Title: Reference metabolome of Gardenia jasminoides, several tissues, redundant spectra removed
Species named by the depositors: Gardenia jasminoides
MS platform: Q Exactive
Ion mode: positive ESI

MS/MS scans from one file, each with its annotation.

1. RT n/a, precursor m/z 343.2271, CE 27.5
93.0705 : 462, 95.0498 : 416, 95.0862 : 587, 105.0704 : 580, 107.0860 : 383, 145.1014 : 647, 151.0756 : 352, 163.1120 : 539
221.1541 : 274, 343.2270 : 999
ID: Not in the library, but it fragments like Tibolone (C#CC1(O)CCC2C3C(C)CC4=C(CCC(=O)C4)C3CCC21C) offset by +30.0106 = +CH2O. So [M+H]+ of C22H30O3. The link is tentative.
Peak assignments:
- 343.2270 C22H31O3+ precursor
- 163.1120 C11H15O+
- 151.0756 C9H11O2+
- 145.1014 C11H13+
- 107.0860 C8H11+
- 105.0704 C8H9+
- 95.0862 C7H11+
- 95.0498 C6H7O+
- 93.0705 C7H9+

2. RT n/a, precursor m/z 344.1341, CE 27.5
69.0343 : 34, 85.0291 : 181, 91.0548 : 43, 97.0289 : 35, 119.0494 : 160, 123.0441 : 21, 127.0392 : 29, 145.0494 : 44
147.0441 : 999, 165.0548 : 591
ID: C15H22NO8+; most likely C15H18O8 as [M+NH4]+. No structure assigned.
Structure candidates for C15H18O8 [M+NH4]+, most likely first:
- O=C(O)C=Cc1ccc(OC2OC(CO)C(O)C(O)C2O)cc1: 30%
- Coumaroyl Hexoside, O=C(C=Cc1ccc(O)cc1)OC1OC(CO)C(O)C(O)C1O: 8%
- O=C(O)C=Cc1ccccc1OC1OC(CO)C(O)C(O)C1O: 5%
- something else: 57%
Peak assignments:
- 165.0548 C9H9O3+
- 147.0441 C9H7O2+
- 145.0494 C6H9O4+
- 119.0494 C8H7O+
- 91.0548 C7H7+
- 85.0291 C4H5O2+

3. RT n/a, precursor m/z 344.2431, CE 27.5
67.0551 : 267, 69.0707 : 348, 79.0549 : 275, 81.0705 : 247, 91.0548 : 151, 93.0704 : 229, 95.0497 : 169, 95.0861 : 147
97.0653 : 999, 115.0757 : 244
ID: C18H34NO5+; most likely C18H30O5 as [M+NH4]+. No structure assigned.
Peak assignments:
- 115.0757 C6H11O2+
- 97.0653 C6H9O+
- 95.0861 C7H11+
- 95.0497 C6H7O+
- 93.0704 C7H9+
- 91.0548 C7H7+
- 81.0705 C6H9+
- 79.0549 C6H7+
- 69.0707 C5H9+
- 67.0551 C5H7+

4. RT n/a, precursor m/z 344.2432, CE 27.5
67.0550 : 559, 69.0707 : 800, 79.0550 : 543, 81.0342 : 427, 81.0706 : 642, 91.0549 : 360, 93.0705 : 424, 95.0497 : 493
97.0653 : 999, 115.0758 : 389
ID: C18H34NO5+; most likely C18H30O5 as [M+NH4]+. No structure assigned.
Peak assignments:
- 115.0758 C6H11O2+
- 97.0653 C6H9O+
- 95.0497 C6H7O+
- 93.0705 C7H9+
- 91.0549 C7H7+
- 81.0706 C6H9+
- 81.0342 C5H5O+
- 79.0550 C6H7+
- 69.0707 C5H9+
- 67.0550 C5H7+

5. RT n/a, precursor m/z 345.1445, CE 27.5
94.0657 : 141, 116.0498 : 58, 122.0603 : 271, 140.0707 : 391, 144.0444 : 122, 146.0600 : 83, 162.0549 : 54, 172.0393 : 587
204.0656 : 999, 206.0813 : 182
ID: Best formula C18H20N2O5 as [M+H]+; not identified further.
Peak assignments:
- 206.0813 C11H12NO3+
- 204.0656 C11H10NO3+
- 172.0393 C10H6NO2+
- 162.0549 C9H8NO2+
- 146.0600 C9H8NO+
- 144.0444 C9H6NO+
- 140.0707 C7H10NO2+
- 122.0603 C7H8NO+
- 116.0498 C8H6N+
- 94.0657 C6H8N+

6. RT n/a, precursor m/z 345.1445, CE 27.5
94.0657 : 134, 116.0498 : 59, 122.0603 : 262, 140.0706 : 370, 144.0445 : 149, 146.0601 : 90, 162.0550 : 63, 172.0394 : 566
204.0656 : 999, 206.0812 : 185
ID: Ion C18H21N2O5+; neutral C18H20N2O5, RDBE 10; structure open.
Peak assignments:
- 206.0812 C11H12NO3+
- 204.0656 C11H10NO3+
- 172.0394 C10H6NO2+
- 162.0550 C9H8NO2+
- 146.0601 C9H8NO+
- 144.0445 C9H6NO+
- 140.0706 C7H10NO2+
- 122.0603 C7H8NO+
- 116.0498 C8H6N+
- 94.0657 C6H8N+

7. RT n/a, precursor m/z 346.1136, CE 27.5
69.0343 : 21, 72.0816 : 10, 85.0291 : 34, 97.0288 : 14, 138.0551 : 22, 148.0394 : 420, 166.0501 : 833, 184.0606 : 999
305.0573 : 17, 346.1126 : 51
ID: Composition C14H20NO9+; not identified further.
Peak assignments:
- 346.1126 C14H20NO9+ precursor
- 184.0606 C8H10NO4+
- 166.0501 C8H8NO3+
- 148.0394 C8H6NO2+

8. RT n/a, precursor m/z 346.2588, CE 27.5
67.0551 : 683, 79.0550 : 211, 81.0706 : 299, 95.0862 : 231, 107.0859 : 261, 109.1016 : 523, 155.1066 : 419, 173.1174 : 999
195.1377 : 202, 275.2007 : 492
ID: C18H36NO5+; most likely C18H32O5 as [M+NH4]+. No structure assigned. Class: Fatty Acyls.
Peak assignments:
- 275.2007 C18H27O2+ (loss of H9NO3)
- 173.1174 C9H17O3+
- 155.1066 C9H15O2+
- 109.1016 C8H13+
- 107.0859 C8H11+
- 95.0862 C7H11+
- 81.0706 C6H9+
- 79.0550 C6H7+
- 67.0551 C5H7+

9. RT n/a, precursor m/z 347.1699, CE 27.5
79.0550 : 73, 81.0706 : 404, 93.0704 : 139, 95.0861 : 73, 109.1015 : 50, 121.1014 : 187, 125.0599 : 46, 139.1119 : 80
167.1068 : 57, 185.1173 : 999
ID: C16H27O8+; most likely C16H26O8 as [M+H]+. No structure assigned.
Peak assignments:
- 185.1173 C10H17O3+
- 167.1068 C10H15O2+
- 139.1119 C9H15O+
- 125.0599 C7H9O2+
- 121.1014 C9H13+
- 109.1015 C8H13+
- 95.0861 C7H11+
- 93.0704 C7H9+
- 81.0706 C6H9+
- 79.0550 C6H7+

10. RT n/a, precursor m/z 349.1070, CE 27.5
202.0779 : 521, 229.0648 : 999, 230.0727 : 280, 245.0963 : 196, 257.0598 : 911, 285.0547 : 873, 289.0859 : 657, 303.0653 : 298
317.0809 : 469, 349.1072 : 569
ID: Composition C21H17O5+; not identified further.
Peak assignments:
- 349.1072 C21H17O5+ precursor
- 317.0809 C20H13O4+ (loss of CH4O)
- 303.0653 C19H11O4+ (loss of C2H6O)
- 289.0859 C19H13O3+ (loss of C2H4O2)
- 245.0963 C18H13O+
- 230.0727 C17H10O+•
- 229.0648 C17H9O+
- 202.0779 C16H10+•

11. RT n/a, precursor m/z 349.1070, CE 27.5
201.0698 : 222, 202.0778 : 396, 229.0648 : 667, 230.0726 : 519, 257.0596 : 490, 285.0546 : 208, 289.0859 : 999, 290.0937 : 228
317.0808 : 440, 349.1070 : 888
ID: Composition C21H17O5+; not identified further.
Peak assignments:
- 349.1070 C21H17O5+ precursor
- 317.0808 C20H13O4+ (loss of CH4O)
- 290.0937 C19H14O3+•
- 289.0859 C19H13O3+ (loss of C2H4O2)
- 230.0726 C17H10O+•
- 229.0648 C17H9O+
- 202.0778 C16H10+•
- 201.0698 C16H9+

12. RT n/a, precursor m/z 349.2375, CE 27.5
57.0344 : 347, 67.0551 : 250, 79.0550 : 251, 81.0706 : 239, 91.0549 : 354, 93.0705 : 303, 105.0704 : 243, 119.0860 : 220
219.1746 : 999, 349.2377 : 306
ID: Composition C21H33O4+; not identified further.
Peak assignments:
- 349.2377 C21H33O4+ precursor
- 219.1746 C15H23O+
- 119.0860 C9H11+
- 105.0704 C8H9+
- 93.0705 C7H9+
- 91.0549 C7H7+
- 81.0706 C6H9+
- 79.0550 C6H7+
- 67.0551 C5H7+
- 57.0344 C3H5O+

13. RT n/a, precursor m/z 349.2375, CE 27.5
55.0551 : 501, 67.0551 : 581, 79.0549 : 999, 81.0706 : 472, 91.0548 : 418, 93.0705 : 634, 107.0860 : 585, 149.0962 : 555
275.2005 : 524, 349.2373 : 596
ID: Composition C21H33O4+; not identified further.
Structure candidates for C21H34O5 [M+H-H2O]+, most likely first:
- CCC=CCC1C(=O)C=CC1CCCCCCCC(=O)OCC(O)CO: 38%
- something else: 62%
Peak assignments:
- 349.2373 C21H33O4+ precursor
- 275.2005 C18H27O2+ (loss of C3H6O2)
- 149.0962 C10H13O+
- 107.0860 C8H11+
- 93.0705 C7H9+
- 91.0548 C7H7+
- 81.0706 C6H9+
- 79.0549 C6H7+
- 67.0551 C5H7+
- 55.0551 C4H7+

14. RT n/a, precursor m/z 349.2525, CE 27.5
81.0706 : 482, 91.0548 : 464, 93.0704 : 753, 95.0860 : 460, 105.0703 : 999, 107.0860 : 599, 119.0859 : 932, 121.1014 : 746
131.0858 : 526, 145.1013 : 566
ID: Composition C25H33O+; not identified further.
Structure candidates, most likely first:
- CC(C=O)=CC=CC=C(C)C=CC=C(C)C=CC1C(C)=CC(O)CC1(C)C as [M+H-H2O]+: 9%
- CC(C=O)=CC=CC=C(C)C=CC=C(C)C=CC1C(C)=CC=CC1(C)C as [M+H]+ (in silico): 4%
- CC(C)=CC=CC(C)=CC=CC(C)=CC=CC=C(C)C=CC=C(C)C=O as [M+H]+ (in silico): 3%
- something else: 84%
Peak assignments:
- 145.1013 C11H13+
- 131.0858 C10H11+
- 121.1014 C9H13+
- 119.0859 C9H11+
- 107.0860 C8H11+
- 105.0703 C8H9+
- 95.0860 C7H11+
- 93.0704 C7H9+
- 91.0548 C7H7+
- 81.0706 C6H9+

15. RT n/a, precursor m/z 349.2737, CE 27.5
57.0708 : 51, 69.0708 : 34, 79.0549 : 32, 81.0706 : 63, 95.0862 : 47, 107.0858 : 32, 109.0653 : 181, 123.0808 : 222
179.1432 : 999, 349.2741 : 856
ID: Composition C22H37O3+; not identified further. Class: Fatty Acyls.
Peak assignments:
- 349.2741 C22H37O3+ precursor
- 179.1432 C12H19O+
- 123.0808 C8H11O+
- 109.0653 C7H9O+
- 95.0862 C7H11+
- 81.0706 C6H9+
- 57.0708 C4H9+

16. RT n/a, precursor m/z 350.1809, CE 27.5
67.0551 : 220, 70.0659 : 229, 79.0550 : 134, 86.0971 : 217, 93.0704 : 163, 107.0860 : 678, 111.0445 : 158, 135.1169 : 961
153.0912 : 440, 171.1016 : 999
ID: Composition C15H28NO8+; not identified further.
Peak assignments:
- 171.1016 C9H15O3+
- 153.0912 C9H13O2+
- 135.1169 C10H15+
- 111.0445 C6H7O2+
- 107.0860 C8H11+
- 93.0704 C7H9+
- 79.0550 C6H7+
- 67.0551 C5H7+

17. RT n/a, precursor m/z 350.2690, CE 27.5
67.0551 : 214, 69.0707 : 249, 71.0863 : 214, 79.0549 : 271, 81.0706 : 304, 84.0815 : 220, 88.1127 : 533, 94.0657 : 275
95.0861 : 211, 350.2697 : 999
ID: Composition C21H36NO3+; not identified further.
Peak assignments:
- 350.2697 C21H36NO3+ precursor
- 95.0861 C7H11+
- 94.0657 C6H8N+
- 88.1127 C5H14N+
- 84.0815 C5H10N+
- 81.0706 C6H9+
- 79.0549 C6H7+
- 71.0863 C5H11+
- 69.0707 C5H9+
- 67.0551 C5H7+

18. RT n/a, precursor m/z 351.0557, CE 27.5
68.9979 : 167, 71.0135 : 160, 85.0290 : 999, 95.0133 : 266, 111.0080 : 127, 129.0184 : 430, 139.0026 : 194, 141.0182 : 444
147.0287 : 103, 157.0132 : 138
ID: Composition C12H15O12+; not identified further.
Peak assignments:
- 157.0132 C6H5O5+
- 147.0287 C5H7O5+
- 141.0182 C6H5O4+
- 129.0184 C5H5O4+
- 111.0080 C5H3O3+
- 95.0133 C5H3O2+
- 85.0290 C4H5O2+
- 71.0135 C3H3O2+
- 68.9979 C3HO2+

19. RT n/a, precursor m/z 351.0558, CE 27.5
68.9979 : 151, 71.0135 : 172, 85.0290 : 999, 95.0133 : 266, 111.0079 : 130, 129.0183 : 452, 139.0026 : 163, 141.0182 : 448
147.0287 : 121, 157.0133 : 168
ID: Composition C12H15O12+; not identified further.
Peak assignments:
- 157.0133 C6H5O5+
- 147.0287 C5H7O5+
- 141.0182 C6H5O4+
- 129.0183 C5H5O4+
- 111.0079 C5H3O3+
- 95.0133 C5H3O2+
- 85.0290 C4H5O2+
- 71.0135 C3H3O2+
- 68.9979 C3HO2+

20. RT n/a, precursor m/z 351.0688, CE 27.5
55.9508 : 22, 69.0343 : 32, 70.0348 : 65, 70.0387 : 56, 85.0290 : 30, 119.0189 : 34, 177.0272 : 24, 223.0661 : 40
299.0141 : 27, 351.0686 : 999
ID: No confident match or formula.

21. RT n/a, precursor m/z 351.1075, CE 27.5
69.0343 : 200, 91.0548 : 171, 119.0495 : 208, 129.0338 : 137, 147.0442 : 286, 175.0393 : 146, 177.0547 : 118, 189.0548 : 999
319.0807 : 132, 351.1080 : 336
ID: Composition C17H19O8+; not identified further.
Peak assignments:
- 351.1080 C17H19O8+ precursor
- 189.0548 C11H9O3+
- 177.0547 C10H9O3+
- 175.0393 C10H7O3+
- 147.0442 C9H7O2+
- 129.0338 C9H5O+
- 119.0495 C8H7O+
- 91.0548 C7H7+
- 69.0343 C4H5O+

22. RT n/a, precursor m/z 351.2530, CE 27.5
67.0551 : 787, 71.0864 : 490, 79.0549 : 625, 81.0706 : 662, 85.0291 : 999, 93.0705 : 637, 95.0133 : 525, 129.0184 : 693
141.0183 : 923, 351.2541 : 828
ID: Composition C21H35O4+; not identified further.
Peak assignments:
- 351.2541 C21H35O4+ precursor
- 141.0183 C6H5O4+
- 129.0184 C5H5O4+
- 95.0133 C5H3O2+
- 93.0705 C7H9+
- 85.0291 C4H5O2+
- 81.0706 C6H9+
- 79.0549 C6H7+
- 71.0864 C5H11+
- 67.0551 C5H7+

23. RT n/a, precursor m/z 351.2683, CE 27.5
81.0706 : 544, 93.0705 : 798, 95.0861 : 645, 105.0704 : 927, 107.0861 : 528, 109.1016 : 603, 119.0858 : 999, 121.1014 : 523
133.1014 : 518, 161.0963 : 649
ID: Composition C25H35O+; not identified further. Class: Prenol lipids.
Peak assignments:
- 161.0963 C11H13O+
- 133.1014 C10H13+
- 121.1014 C9H13+
- 119.0858 C9H11+
- 109.1016 C8H13+
- 107.0861 C8H11+
- 105.0704 C8H9+
- 95.0861 C7H11+
- 93.0705 C7H9+
- 81.0706 C6H9+

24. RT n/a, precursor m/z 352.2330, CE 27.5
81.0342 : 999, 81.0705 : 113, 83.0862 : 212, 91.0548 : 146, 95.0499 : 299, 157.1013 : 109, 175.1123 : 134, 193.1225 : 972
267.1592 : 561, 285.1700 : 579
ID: C16H34NO7+; most likely C16H30O7 as [M+NH4]+. No structure assigned.
Peak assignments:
- 285.1700 C15H25O5+ (loss of CH9NO2)
- 267.1592 C15H23O4+ (loss of CH11NO3)
- 193.1225 C12H17O2+
- 175.1123 C12H15O+
- 157.1013 C12H13+
- 95.0499 C6H7O+
- 91.0548 C7H7+
- 83.0862 C6H11+
- 81.0705 C6H9+
- 81.0342 C5H5O+

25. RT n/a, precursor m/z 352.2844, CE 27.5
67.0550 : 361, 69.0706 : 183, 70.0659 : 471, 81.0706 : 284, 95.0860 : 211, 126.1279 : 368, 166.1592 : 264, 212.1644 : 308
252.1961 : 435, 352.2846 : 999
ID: Composition C21H38NO3+; not identified further.
Peak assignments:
- 352.2846 C21H38NO3+ precursor
- 252.1961 C15H26NO2+
- 212.1644 C12H22NO2+
- 166.1592 C11H20N+
- 126.1279 C8H16N+
- 95.0860 C7H11+
- 81.0706 C6H9+
- 70.0659 C4H8N+
- 69.0706 C5H9+
- 67.0550 C5H7+

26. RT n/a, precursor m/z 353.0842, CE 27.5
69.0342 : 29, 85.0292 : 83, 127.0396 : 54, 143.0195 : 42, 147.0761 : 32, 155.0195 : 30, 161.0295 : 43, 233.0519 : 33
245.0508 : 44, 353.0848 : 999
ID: Not annotated.

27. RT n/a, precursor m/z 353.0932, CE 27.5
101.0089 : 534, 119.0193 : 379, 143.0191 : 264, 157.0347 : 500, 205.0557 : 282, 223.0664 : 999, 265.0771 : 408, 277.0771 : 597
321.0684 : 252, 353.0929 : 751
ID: Not annotated.

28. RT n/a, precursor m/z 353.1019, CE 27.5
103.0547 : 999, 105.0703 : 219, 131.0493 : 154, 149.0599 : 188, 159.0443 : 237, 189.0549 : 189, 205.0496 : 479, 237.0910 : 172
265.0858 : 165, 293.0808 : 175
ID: Composition C20H17O6+; not identified further.
Peak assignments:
- 293.0808 C18H13O4+ (loss of C2H4O2)
- 265.0858 C17H13O3+ (loss of C3H4O3)
- 237.0910 C16H13O2+
- 205.0496 C11H9O4+
- 189.0549 C11H9O3+
- 159.0443 C10H7O2+
- 149.0599 C9H9O2+
- 131.0493 C9H7O+
- 105.0703 C8H9+
- 103.0547 C8H7+

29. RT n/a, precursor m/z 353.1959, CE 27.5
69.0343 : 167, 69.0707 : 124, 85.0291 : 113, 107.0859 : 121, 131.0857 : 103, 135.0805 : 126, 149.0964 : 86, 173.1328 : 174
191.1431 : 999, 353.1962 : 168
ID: Composition C19H29O6+; not identified further.
Peak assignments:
- 353.1962 C19H29O6+ precursor
- 191.1431 C13H19O+
- 173.1328 C13H17+
- 149.0964 C10H13O+
- 135.0805 C9H11O+
- 131.0857 C10H11+
- 107.0859 C8H11+
- 85.0291 C4H5O2+
- 69.0707 C5H9+
- 69.0343 C4H5O+

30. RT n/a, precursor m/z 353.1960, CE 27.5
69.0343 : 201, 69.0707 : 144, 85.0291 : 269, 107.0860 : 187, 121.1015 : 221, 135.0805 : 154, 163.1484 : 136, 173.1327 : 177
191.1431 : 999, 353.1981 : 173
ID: Composition C19H29O6+; not identified further.
Peak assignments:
- 353.1981 C19H29O6+ precursor
- 191.1431 C13H19O+
- 173.1327 C13H17+
- 163.1484 C12H19+
- 135.0805 C9H11O+
- 121.1015 C9H13+
- 107.0860 C8H11+
- 85.0291 C4H5O2+
- 69.0707 C5H9+
- 69.0343 C4H5O+
